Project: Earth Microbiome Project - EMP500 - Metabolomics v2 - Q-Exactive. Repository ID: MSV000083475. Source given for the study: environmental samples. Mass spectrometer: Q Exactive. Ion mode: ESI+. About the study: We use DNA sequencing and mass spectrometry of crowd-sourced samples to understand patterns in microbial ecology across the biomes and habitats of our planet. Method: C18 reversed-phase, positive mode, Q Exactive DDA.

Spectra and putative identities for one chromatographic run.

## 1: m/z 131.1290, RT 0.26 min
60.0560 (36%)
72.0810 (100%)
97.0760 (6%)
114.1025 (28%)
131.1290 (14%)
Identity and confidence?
[M+H]+ of C5H14N4: Agmatine, N=C(N)NCCCCN. (p = 0.95).
Candidates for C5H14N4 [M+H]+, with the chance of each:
- Agmatine, N=C(N)NCCCCN: 95%
- other: 5%

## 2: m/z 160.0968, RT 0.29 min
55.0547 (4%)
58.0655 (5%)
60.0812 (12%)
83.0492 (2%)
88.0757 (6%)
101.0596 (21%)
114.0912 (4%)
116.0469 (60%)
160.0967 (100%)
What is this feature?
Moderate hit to C2:0 N-Acyl 5-aminovaleric acid, CC(=O)NCCCCC(=O)O; C7H13NO3 as [M+H]+. The formula is firmer than the structure.

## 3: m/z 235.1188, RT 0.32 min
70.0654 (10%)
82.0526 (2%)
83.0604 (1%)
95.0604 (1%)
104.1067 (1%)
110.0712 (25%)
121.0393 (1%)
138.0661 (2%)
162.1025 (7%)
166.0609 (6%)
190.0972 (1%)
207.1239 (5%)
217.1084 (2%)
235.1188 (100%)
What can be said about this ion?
Cyclo(his-pro), C11H14N4O2, [M+H]+, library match (level 2). SMILES O=C1NC(Cc2cnc[nH]2)C(=O)N2CCCC12

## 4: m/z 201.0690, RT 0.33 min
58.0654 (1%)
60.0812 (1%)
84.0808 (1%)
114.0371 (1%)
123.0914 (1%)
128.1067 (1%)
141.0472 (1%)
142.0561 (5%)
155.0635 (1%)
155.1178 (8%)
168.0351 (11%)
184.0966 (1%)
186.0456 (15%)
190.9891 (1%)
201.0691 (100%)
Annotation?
C8H13N2O2S+; most likely C8H12N2O2S as [M+H]+. No structure assigned. (p = 0.94)

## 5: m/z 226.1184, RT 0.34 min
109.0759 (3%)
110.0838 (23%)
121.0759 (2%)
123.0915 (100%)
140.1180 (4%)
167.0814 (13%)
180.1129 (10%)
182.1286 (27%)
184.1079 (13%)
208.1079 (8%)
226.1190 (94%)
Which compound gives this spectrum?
C10H16N3O3+; most likely C10H15N3O3 as [M+H]+. No structure assigned. (p = 0.99).
Candidates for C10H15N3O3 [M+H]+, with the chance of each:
- CC(=O)NC(Cc1cnc(C)n1C)C(=O)O (in silico): 14%
- CC(=O)NC(Cc1c(C)ncn1C)C(=O)O (in silico): 3%
- other: 83%

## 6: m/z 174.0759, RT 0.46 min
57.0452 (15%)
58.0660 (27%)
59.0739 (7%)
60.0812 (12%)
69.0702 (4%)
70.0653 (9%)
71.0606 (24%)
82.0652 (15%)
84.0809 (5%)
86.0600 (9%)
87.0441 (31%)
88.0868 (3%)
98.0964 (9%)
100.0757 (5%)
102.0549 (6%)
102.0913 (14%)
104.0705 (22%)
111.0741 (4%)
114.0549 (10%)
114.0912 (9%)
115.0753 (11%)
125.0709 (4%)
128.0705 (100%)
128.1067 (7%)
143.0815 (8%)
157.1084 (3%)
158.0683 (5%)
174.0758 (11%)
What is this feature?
C7H12NO4+; most likely C7H11NO4 as [M+H]+. No structure assigned. Class: Carboxylic acids and derivatives. (p = 0.91).
Candidates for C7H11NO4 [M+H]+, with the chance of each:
- CC(=O)C(=O)NCCCC(=O)O (in silico): 13%
- 2,6-Piperidinedicarboxylic acid, O=C(O)C1CCCC(C(=O)O)N1: 5%
- other: 82%

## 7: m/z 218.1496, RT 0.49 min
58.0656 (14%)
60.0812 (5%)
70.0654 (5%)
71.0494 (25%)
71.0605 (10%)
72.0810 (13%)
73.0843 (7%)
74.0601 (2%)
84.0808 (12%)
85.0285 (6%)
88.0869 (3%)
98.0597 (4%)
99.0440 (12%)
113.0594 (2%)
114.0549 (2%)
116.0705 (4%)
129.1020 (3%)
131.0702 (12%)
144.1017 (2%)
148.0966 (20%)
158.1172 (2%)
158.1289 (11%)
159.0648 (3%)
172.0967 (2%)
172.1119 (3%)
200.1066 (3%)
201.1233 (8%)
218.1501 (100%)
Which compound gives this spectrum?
Tentative composition C9H20N3O3+. (p = 0.73)

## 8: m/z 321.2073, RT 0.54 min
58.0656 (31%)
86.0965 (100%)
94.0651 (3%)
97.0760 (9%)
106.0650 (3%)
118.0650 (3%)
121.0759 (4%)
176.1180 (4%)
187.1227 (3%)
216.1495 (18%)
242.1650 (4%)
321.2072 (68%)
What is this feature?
Tentative composition C20H25N4+. (p = 0.76)
